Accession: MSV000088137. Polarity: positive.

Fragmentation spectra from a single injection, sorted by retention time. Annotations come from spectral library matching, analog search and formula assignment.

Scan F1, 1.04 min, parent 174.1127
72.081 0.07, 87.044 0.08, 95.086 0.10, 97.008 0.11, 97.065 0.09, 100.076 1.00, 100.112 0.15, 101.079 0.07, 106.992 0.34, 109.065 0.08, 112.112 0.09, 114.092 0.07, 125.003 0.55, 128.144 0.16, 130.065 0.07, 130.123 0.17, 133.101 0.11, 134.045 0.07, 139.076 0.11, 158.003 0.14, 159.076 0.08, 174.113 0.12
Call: Composition C8H16NO3+; not identified further. (p = 0.98).
Peaks: 174.113 = precursor; 139.076 = C8H11O2+ (loss of H2O + NH3); 130.123 = C7H16NO+ (loss of CO2); 114.092 = C6H12NO+ (loss of C2H4O2); 112.112 = C7H14N+ (loss of CH2O3); 109.065 = C7H9O+ (loss of CH7NO2); 100.112 = C6H14N+ (loss of C2H2O3); 100.076 = C5H10NO+ (loss of C3H6O2); 97.065 = C6H9O+ (loss of C2H7NO2); 95.086 = C7H11+ (loss of CH5NO3); 87.044 = C4H7O2+ (loss of C4H9NO); 72.081 = C4H10N+

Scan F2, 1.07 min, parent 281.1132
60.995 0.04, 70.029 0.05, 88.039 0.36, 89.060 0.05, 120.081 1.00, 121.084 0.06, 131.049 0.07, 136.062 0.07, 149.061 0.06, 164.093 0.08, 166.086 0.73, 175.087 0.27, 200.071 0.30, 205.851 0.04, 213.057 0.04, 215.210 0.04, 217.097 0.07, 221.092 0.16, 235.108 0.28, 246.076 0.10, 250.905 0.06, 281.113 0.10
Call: Neutral formula C13H16N2O5 ([M+H]+); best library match Asp-Phe, SMILES NC(CC(=O)O)C(=O)NC(Cc1ccccc1)C(=O)O. Stereochemistry is not determined. Belongs to Organic acids and derivatives / Carboxylic acids and derivatives.
Peaks: 281.113 = precursor; 246.076 = C13H12NO4+ (loss of H2O + NH3); 235.108 = C12H15N2O3+ (loss of CH2O2); 221.092 = C11H13N2O3+ from *C(N)C(=O)NC(Cc1ccccc1)C(=O)O; 217.097 = C12H13N2O2+ (loss of CH2O2 + H2O); 200.071 = C12H10NO2+ (loss of CH7NO3); 175.087 = C10H11N2O+; 166.086 = C9H12NO2+ from *NC(Cc1ccccc1)C(=O)O; 149.061 = C9H9O2+ from *C(Cc1ccccc1)C(=O)O; 131.049 = C9H7O+; 120.081 = C8H10N+ phenylalanine immonium; 88.039 = C3H6NO2+; 70.029 = C3H4NO+

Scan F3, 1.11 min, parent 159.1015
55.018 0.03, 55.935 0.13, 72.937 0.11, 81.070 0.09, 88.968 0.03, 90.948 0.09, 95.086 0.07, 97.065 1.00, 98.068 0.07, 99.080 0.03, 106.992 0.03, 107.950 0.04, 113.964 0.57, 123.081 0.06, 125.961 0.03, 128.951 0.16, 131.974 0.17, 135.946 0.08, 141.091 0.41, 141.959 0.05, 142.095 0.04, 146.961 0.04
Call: Likely formula C8H14O3 ([M+H]+, ion C8H15O3+). (p = 0.95).
Peaks: 141.091 = C8H13O2+ (loss of H2O); 123.081 = C8H11O+ (loss of 2 H2O); 97.065 = C6H9O+ (loss of C2H6O2); 95.086 = C7H11+ (loss of CH2O2 + H2O); 81.070 = C6H9+ (loss of C2H6O3)

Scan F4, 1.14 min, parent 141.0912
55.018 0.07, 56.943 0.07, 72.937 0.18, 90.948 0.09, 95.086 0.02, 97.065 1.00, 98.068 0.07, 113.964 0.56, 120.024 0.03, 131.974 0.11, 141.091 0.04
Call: Composition C8H13O2+; not identified further. (p = 1.00).
Chance of each structure for C8H12O2 [M+H]+: ethenyl hex-2-enoate, C=COC(=O)C=CCCC, p=0.23; 6-ethenoxyhex-1-en-3-one, C=COCCCC(=O)C=C, p=0.07; CCCC=CC(=O)CC=O (in silico), p=0.05; 5-oxooct-6-enal, CC=CC(=O)CCCC=O, p=0.04; ethenyl 4-methylpent-2-enoate, C=COC(=O)C=CC(C)C, p=0.04; something else, p=0.57
Peaks: 141.091 = precursor; 97.065 = C6H9O+ (loss of C2H4O); 55.018 = C3H3O+ (loss of C5H10O)

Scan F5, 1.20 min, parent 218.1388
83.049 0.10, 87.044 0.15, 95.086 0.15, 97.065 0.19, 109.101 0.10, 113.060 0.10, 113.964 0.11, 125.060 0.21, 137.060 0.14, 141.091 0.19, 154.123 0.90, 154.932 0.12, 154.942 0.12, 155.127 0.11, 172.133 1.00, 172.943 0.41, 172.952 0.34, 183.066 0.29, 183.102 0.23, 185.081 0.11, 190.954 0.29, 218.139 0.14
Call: Composition C10H20NO4+; not identified further. Likely class: Carboxylic acids and derivatives. (p = 1.00).
Peaks: 218.139 = precursor; 183.102 = C10H15O3+ (loss of H2O + NH3); 172.133 = C9H18NO2+ (loss of CH2O2); 154.123 = C9H16NO+ (loss of CH2O2 + H2O); 141.091 = C8H13O2+ (loss of C2H7NO2); 137.060 = C8H9O2+ (loss of C2H11NO2); 125.060 = C7H9O2+ (loss of C3H11NO2); 113.060 = C6H9O2+; 109.101 = C8H13+; 97.065 = C6H9O+; 95.086 = C7H11+; 87.044 = C4H7O2+; 83.049 = C5H7O+

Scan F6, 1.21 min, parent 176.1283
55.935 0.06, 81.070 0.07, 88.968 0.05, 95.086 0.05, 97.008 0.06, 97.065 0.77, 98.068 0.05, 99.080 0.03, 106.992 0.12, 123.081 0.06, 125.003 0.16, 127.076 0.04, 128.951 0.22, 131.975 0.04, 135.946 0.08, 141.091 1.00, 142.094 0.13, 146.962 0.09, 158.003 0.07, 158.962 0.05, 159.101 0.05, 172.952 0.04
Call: Likely formula C8H14O3 ([M+NH4]+, ion C8H18NO3+). (p = 0.96).
Chance of each structure for C8H14O3 [M+NH4]+: 5-ethyl-5-[(1R)-1-hydroxyethyl]oxolan-2-one, CCC1(C(C)O)CCC(=O)O1, p=0.05; 4-ethyl-5-oxohexanoic acid, CCC(CCC(=O)O)C(C)=O, p=0.05; 6-(1-hydroxyethyl)-5-methyloxan-2-one, CC(O)C1OC(=O)CCC1C, p=0.04; something else, p=0.86
Peaks: 159.101 = C8H15O3+ (loss of NH3); 141.091 = C8H13O2+ (loss of H2O + NH3); 127.076 = C7H11O2+ (loss of CH7NO); 123.081 = C8H11O+ (loss of 2 H2O + NH3); 97.065 = C6H9O+ (loss of C2H9NO2); 95.086 = C7H11+ (loss of CH7NO3); 81.070 = C6H9+ (loss of C2H9NO3)

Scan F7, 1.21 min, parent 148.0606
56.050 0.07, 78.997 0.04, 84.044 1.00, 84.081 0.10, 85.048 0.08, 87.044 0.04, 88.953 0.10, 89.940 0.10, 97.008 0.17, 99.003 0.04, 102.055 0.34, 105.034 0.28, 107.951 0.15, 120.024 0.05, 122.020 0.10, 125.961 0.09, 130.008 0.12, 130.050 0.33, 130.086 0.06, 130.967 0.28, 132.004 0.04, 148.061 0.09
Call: [M+H]+ of C5H9NO4: glutamic acid, NC(CCC(=O)O)C(=O)O. Likely class: Carboxylic acids and derivatives. (p = 0.92).
Chance of each structure for C5H9NO4 [M+H]+: glutamic acid, NC(CCC(=O)O)C(=O)O, p=0.92; something else, p=0.08
Peaks: 148.061 = precursor; 130.050 = C5H8NO3+ (loss of H2O); 102.055 = C4H8NO2+ (loss of CH2O2); 87.044 = C4H7O2+ (loss of CH3NO2); 84.044 = C4H6NO+ (loss of CH2O2 + H2O); 56.050 = C3H6N+ (loss of C2H4O4)

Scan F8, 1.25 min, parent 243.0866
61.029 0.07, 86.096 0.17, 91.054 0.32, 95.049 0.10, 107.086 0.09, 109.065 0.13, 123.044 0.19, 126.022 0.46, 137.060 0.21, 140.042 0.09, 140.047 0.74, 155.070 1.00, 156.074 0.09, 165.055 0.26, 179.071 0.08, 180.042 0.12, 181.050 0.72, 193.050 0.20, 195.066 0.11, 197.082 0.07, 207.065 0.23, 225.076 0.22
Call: Formula C11H14O6 ([M+H]+), rings plus double bonds: 5. No structure assigned.
Peaks: 225.076 = C11H13O5+ (loss of H2O); 207.065 = C11H11O4+ (loss of 2 H2O); 197.082 = C10H13O4+ (loss of CH2O2); 195.066 = C10H11O4+ (loss of CH4O2); 193.050 = C10H9O4+ (loss of CH6O2); 181.050 = C9H9O4+ (loss of C2H6O2); 180.042 = C9H8O4+•; 179.071 = C10H11O3+ (loss of CH2O2 + H2O); 165.055 = C9H9O3+ (loss of C2H6O3); 155.070 = C8H11O3+ (loss of C3H4O3); 140.047 = C7H8O3+•; 137.060 = C8H9O2+; 123.044 = C7H7O2+; 109.065 = C7H9O+; 107.086 = C8H11+; 95.049 = C6H7O+; 91.054 = C7H7+; 61.029 = C2H5O2+

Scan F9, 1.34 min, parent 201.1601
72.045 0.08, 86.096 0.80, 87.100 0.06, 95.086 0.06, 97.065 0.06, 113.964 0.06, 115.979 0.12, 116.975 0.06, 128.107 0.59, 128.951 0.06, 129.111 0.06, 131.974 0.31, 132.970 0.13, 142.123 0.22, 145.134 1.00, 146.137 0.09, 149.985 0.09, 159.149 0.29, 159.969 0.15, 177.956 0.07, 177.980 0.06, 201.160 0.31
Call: Tentatively CCC(=O)NCCCCCNC(C)=O or a related isomer (C10H20N2O2, [M+H]+). The candidate was generated in silico. Likely class: Carboxylic acids and derivatives. (p = 0.91).
Chance of each structure for C10H20N2O2 [M+H]+: CCC(=O)NCCCCCNC(C)=O (in silico), p=0.91; something else, p=0.09
Peaks: 201.160 = precursor; 159.149 = C8H19N2O+ (loss of C2H2O); 145.134 = C7H17N2O+ (loss of C3H4O); 142.123 = C8H16NO+ (loss of C2H5NO); 128.107 = C7H14NO+ (loss of C3H7NO); 97.065 = C6H9O+; 95.086 = C7H11+; 86.096 = C5H12N+; 72.045 = C3H6NO+

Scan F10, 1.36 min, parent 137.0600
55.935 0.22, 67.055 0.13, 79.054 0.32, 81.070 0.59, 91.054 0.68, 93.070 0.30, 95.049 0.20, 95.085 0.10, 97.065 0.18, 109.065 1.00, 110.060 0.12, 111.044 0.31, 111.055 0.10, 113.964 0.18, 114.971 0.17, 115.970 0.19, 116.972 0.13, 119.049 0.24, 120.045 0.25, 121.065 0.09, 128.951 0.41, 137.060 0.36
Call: Composition C8H9O2+; not identified further. (p = 1.00).
Peaks: 137.060 = precursor; 119.049 = C8H7O+ (loss of H2O); 111.044 = C6H7O2+ (loss of C2H2); 109.065 = C7H9O+ (loss of CO); 95.049 = C6H7O+ (loss of C2H2O); 93.070 = C7H9+ (loss of CO2); 91.054 = C7H7+ (loss of CH2O2); 81.070 = C6H9+ (loss of C2O2); 79.054 = C6H7+ (loss of C2H2O2); 67.055 = C5H7+ (loss of C3H2O2)

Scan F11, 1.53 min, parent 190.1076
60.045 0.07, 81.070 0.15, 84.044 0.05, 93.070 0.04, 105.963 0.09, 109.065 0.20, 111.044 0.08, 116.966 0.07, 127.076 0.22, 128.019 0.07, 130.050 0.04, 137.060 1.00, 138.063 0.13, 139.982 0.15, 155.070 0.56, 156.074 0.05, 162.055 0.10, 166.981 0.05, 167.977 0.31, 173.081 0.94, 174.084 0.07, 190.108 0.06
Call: Likely formula C8H12O4 ([M+NH4]+, ion C8H16NO4+). (p = 0.95).
Peaks: 190.108 = precursor; 173.081 = C8H13O4+ (loss of NH3); 155.070 = C8H11O3+ (loss of H2O + NH3); 137.060 = C8H9O2+ (loss of 2 H2O + NH3); 127.076 = C7H11O2+ (loss of CH5NO2); 111.044 = C6H7O2+ (loss of C2H9NO2); 109.065 = C7H9O+ (loss of CH7NO3); 93.070 = C7H9+ (loss of CH7NO4); 81.070 = C6H9+

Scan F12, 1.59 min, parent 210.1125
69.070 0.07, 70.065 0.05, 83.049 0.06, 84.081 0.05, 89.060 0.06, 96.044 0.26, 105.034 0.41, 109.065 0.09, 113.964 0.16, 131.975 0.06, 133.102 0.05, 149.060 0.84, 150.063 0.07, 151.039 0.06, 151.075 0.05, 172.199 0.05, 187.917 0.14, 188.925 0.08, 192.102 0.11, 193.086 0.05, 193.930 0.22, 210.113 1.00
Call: Composition C11H16NO3+; not identified further. (p = 0.96).
Chance of each structure for C11H15NO3 [M+H]+: N,N-bis(2-hydroxyethyl)benzamide, O=C(c1ccccc1)N(CCO)CCO, p=0.22; something else, p=0.78
Peaks: 210.113 = precursor; 193.086 = C11H13O3+ (loss of NH3); 192.102 = C11H14NO2+ (loss of H2O); 151.075 = C9H11O2+ (loss of C2H5NO); 151.039 = C8H7O3+ (loss of C3H9N); 149.060 = C9H9O2+ (loss of C2H7NO); 133.102 = C10H13+ (loss of CH3NO3); 109.065 = C7H9O+; 105.034 = C7H5O+; 96.044 = C5H6NO+; 84.081 = C5H10N+; 83.049 = C5H7O+; 70.065 = C4H8N+; 69.070 = C5H9+
